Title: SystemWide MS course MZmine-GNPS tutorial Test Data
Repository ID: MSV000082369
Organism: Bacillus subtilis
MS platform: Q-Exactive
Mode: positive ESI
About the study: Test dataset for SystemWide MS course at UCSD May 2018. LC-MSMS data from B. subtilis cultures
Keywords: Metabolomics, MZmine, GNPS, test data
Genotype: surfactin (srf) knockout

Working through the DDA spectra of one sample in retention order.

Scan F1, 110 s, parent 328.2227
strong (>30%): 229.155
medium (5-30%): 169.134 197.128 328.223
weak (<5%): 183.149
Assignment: Main product ions: 229.155 C11H21N2O3+, 197.128 C10H17N2O2+, 169.134 C9H17N2O+. Ion C16H30N3O4+, likely [M+H]+ of C16H29N3O4; structure open. Class: Carboxylic acids and derivatives. Estimated probability 0.99.
Possible structures for C16H29N3O4 [M+H]+ (probability): Diprotin B, CC(C)CC(NC(=O)C1CCCN1C(=O)C(N)C(C)C)C(=O)O (0.50); CCC(C)C(NC(=O)C1CCCN1C(=O)C(N)C(C)C)C(=O)O (0.31); none of these (0.19)

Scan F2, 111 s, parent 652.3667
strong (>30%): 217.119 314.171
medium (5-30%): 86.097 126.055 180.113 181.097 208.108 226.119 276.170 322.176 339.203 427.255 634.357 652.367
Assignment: Fragments: 314.171 C14H24N3O5+, 217.119 C9H17N2O4+, 208.108 C10H14N3O2+. Ion C30H50N7O9+, likely [M+H]+ of C30H49N7O9; structure open. Class: Polypeptides. Estimated probability 0.98.
Possible structures for C30H49N7O9 [M+H]+ (probability): CC(C)CC(NC(=O)C1CCCN1C(=O)C(N)CCC(N)=O)C(=O)N1CCCC1C(=O)N1CCCC1C(=O)NC(C(=O)O)C(C)O (in silico) (0.16); none of these (0.84)

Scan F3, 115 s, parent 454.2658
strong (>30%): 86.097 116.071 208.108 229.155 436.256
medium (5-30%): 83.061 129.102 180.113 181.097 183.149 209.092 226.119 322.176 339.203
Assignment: Main product ions: 208.108 C10H14N3O2+, 116.071 C5H10NO2+. Ion C21H36N5O6+, likely [M+H]+ of C21H35N5O6; structure open. Class: Polypeptides. Estimated probability 0.97.
Possible structures for C21H35N5O6 [M+H]+ (probability): CC(C)CC(NC(=O)C1CCCN1C(=O)C(N)CCC(N)=O)C(=O)N1CCCC1C(=O)O (in silico) (0.09); CCC(C)C(NC(=O)C1CCCN1C(=O)C(N)CCC(N)=O)C(=O)N1CCCC1C(=O)O (in silico) (0.05); none of these (0.86)

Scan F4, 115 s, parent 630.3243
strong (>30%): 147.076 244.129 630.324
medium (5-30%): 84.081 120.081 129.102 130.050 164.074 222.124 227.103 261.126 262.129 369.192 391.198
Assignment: Main product ions: 391.198 C19H27N4O5+, 244.129 C10H18N3O4+, 227.103 C10H15N2O4+, 147.076 C5H11N2O3+, 129.102 C6H13N2O+, 84.081 C5H10N+. Ion C30H44N7O8+, likely [M+H]+ of C30H43N7O8; structure open. Class: Polypeptides. Estimated probability 0.96.
Possible structures for C30H43N7O8 [M+H]+ (probability): NCCCCC(NC(=O)C1CCC(=O)N1)C(=O)NC(Cc1ccccc1)C(=O)N1CCCC1C(=O)NC(CCC(N)=O)C(=O)O (in silico) (0.23); none of these (0.77)

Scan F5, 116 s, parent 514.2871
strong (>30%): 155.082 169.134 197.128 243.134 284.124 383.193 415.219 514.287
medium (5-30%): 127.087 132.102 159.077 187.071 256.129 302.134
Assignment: Peaks explained: 415.219 C18H31N4O7+, 284.124 C12H18N3O5+, 197.128 C10H17N2O2+, 155.082 C7H11N2O2+. Ion C23H40N5O8+, likely [M+H]+ of C23H39N5O8; structure open. Estimated probability 0.95.

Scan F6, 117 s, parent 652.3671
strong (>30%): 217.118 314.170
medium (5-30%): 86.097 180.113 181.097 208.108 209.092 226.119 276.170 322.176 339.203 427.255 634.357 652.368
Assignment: Main product ions: 634.357 C30H48N7O8+, 314.170 C14H24N3O5+, 217.118 C9H17N2O4+, 208.108 C10H14N3O2+. Ion C30H50N7O9+, likely [M+H]+ of C30H49N7O9; structure open. Class: Polypeptides. Estimated probability 0.98.
Possible structures for C30H49N7O9 [M+H]+ (probability): CC(C)CC(NC(=O)C1CCCN1C(=O)C(N)CCC(N)=O)C(=O)N1CCCC1C(=O)N1CCCC1C(=O)NC(C(=O)O)C(C)O (in silico) (0.16); none of these (0.84)

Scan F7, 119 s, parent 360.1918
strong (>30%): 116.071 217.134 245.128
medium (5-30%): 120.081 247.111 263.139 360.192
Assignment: Fragment formulas: 245.128 C14H17N2O2+, 217.134 C13H17N2O+. Ion formula C19H26N3O4+; adduct and structure open. Class: Polypeptides. Estimated probability 0.99.

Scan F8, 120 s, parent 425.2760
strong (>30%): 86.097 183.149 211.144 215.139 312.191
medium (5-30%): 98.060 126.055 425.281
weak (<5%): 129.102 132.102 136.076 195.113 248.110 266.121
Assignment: Ion C21H37N4O5+, likely [M+H]+ of C21H36N4O5; structure open. Class: Polypeptides. Estimated probability 1.00.
Possible structures for C21H36N4O5 [M+H]+ (probability): CCC(C)C(N)C(=O)N1CCCC1C(=O)N1CCCC1C(=O)NC(C(=O)O)C(C)C (in silico) (0.12); CC(C)CC(N)C(=O)N1CCCC1C(=O)N1CCCC1C(=O)NC(C(=O)O)C(C)C (in silico) (0.08); none of these (0.80)

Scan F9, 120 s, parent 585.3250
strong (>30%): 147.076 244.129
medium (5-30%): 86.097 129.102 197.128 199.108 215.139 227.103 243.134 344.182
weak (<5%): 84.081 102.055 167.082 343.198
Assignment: Fragments: 344.182 C15H26N3O6+, 244.129 C10H18N3O4+, 227.103 C10H15N2O4+, 215.139 C10H19N2O3+, 147.076 C5H11N2O3+, 86.097 C5H12N+. Ion C26H45N6O9+, likely [M+H]+ of C26H44N6O9; structure open. Estimated probability 0.99.

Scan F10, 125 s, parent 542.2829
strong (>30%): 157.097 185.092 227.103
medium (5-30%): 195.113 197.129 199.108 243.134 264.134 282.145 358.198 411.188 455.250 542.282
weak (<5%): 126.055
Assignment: Peaks explained: 227.103 C10H15N2O4+, 185.092 C8H13N2O3+, 157.097 C7H13N2O2+. Ion C24H40N5O9+, likely [M+H]+ of C24H39N5O9; structure open. Class: Polypeptides. Estimated probability 1.00.
Possible structures for C24H39N5O9 [M+H]+ (probability): CC(C)CC(NC(=O)C(CCC(=O)O)NC(=O)C1CCCN1C(=O)C1CCCN1C(=O)C(N)CO)C(=O)O (in silico) (0.12); CCC(C)C(NC(=O)C(CCC(=O)O)NC(=O)C1CCCN1C(=O)C1CCCN1C(=O)C(N)CO)C(=O)O (in silico) (0.08); none of these (0.80)

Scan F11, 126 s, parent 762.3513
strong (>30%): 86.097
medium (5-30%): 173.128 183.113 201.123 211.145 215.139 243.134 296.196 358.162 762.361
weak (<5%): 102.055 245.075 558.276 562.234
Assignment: Not annotated.

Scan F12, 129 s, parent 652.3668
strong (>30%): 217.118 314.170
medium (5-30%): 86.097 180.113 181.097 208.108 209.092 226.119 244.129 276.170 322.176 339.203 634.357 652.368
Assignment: Peaks explained: 634.357 C30H48N7O8+, 322.176 C16H24N3O4+, 314.170 C14H24N3O5+, 217.118 C9H17N2O4+, 208.108 C10H14N3O2+, 86.097 C5H12N+. Ion C30H50N7O9+, likely [M+H]+ of C30H49N7O9; structure open. Class: Polypeptides. Estimated probability 0.98.
Possible structures for C30H49N7O9 [M+H]+ (probability): CC(C)CC(NC(=O)C1CCCN1C(=O)C(N)CCC(N)=O)C(=O)N1CCCC1C(=O)N1CCCC1C(=O)NC(C(=O)O)C(C)O (in silico) (0.16); none of these (0.84)

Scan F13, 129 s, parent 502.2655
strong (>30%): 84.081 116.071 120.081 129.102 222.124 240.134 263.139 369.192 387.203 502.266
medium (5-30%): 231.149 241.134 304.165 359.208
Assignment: Assigned ions: 387.203 C20H27N4O4+, 129.102 C6H13N2O+. Ion C25H36N5O6+, likely [M+H]+ of C25H35N5O6; structure open. Estimated probability 0.95.
Possible structures for C25H35N5O6 [M+H]+ (probability): NCCCCC(NC(=O)C1CCC(=O)N1)C(=O)NC(Cc1ccccc1)C(=O)N1CCCC1C(=O)O (in silico) (0.20); none of these (0.80)

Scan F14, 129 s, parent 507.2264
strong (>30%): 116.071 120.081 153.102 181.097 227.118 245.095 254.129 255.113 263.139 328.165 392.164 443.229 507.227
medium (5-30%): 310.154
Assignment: Fragments: 392.164 C19H26N3O4S+, 328.165 C18H22N3O3+, 181.097 C9H13N2O2+, 120.081 C8H10N+. Ion C24H35N4O6S+, likely [M+H]+ of C24H34N4O6S; structure open. Class: Polypeptides. Estimated probability 0.97.
Possible structures for C24H34N4O6S [M+H]+ (probability): CS(=O)CCC(N)C(=O)N1CCCC1C(=O)NC(Cc1ccccc1)C(=O)N1CCCC1C(=O)O (in silico) (0.11); none of these (0.89)

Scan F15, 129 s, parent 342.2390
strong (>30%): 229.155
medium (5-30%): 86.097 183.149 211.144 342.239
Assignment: Peaks explained: 229.155 C11H21N2O3+, 211.144 C11H19N2O2+, 183.149 C10H19N2O+, 86.097 C5H12N+. Putatively diprotin A (C17H31N3O4, [M+H]+): C(=O)(C(N)C(C)CC)N1CCCC1C(=O)NC(C(=O)O)C(C)CC Stereochemistry is not determined. Compound class: Carboxylic acids and derivatives.

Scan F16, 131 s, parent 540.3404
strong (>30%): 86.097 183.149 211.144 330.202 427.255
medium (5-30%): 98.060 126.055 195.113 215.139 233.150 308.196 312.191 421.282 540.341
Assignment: Fragment formulas: 427.255 C20H35N4O6+, 183.149 C10H19N2O+. Ion C26H46N5O7+, likely [M+H]+ of C26H45N5O7; structure open. Class: Polypeptides. Estimated probability 1.00.
Possible structures for C26H45N5O7 [M+H]+ (probability): CCC(C)C(N)C(=O)N1CCCC1C(=O)N1CCCC1C(=O)NC(CC(C)C)C(=O)NC(C(=O)O)C(C)O (0.46); CCC(C)C(N)C(=O)N1CCCC1C(=O)N1CCCC1C(=O)NC(C(=O)NC(C(=O)O)C(C)O)C(C)CC (in silico) (0.04); CC(C)CC(N)C(=O)N1CCCC1C(=O)N1CCCC1C(=O)NC(CC(C)C)C(=O)NC(C(=O)O)C(C)O (in silico) (0.03); none of these (0.47)

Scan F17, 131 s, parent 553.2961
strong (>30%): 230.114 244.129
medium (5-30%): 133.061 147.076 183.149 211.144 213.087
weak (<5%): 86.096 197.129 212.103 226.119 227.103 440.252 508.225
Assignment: No annotation.

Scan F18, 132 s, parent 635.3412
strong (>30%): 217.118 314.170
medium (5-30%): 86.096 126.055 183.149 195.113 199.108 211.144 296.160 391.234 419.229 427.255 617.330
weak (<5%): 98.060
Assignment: Assigned ions: 314.170 C14H24N3O5+, 217.118 C9H17N2O4+, 86.096 C5H12N+. Ion C30H47N6O9+, likely [M+H]+ of C30H46N6O9; structure open. Class: Polypeptides. Estimated probability 0.94.
Possible structures for C30H46N6O9 [M+H]+ (probability): CC(C)CC(NC(=O)C1CCCN1C(=O)C1CCC(=O)N1)C(=O)N1CCCC1C(=O)N1CCCC1C(=O)NC(C(=O)O)C(C)O (in silico) (0.13); CCC(C)C(NC(=O)C1CCCN1C(=O)C1CCC(=O)N1)C(=O)N1CCCC1C(=O)N1CCCC1C(=O)NC(C(=O)O)C(C)O (in silico) (0.03); none of these (0.84)

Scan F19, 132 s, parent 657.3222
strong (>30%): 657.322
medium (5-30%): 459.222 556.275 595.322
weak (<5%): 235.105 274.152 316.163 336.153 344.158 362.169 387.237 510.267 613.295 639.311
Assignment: Assigned ions: 639.311 C30H44N6NaO8+, 613.295 C28H42N6NaO8+, 595.322 C29H44N6NaO6+. Ion C30H46N6NaO9+, likely [M+Na]+ of C30H46N6O9; structure open. Class: Polypeptides. Estimated probability 1.00.
Possible structures for C30H46N6O9 [M+Na]+ (probability): CC(C)CC(NC(=O)C1CCCN1C(=O)C1CCC(=O)N1)C(=O)N1CCCC1C(=O)N1CCCC1C(=O)NC(C(=O)O)C(C)O (in silico) (0.13); CCC(C)C(NC(=O)C1CCCN1C(=O)C1CCC(=O)N1)C(=O)N1CCCC1C(=O)N1CCCC1C(=O)NC(C(=O)O)C(C)O (in silico) (0.07); none of these (0.80)

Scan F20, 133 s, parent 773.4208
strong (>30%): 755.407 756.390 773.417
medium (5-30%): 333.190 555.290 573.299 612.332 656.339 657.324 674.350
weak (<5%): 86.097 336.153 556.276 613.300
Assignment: Unknown.
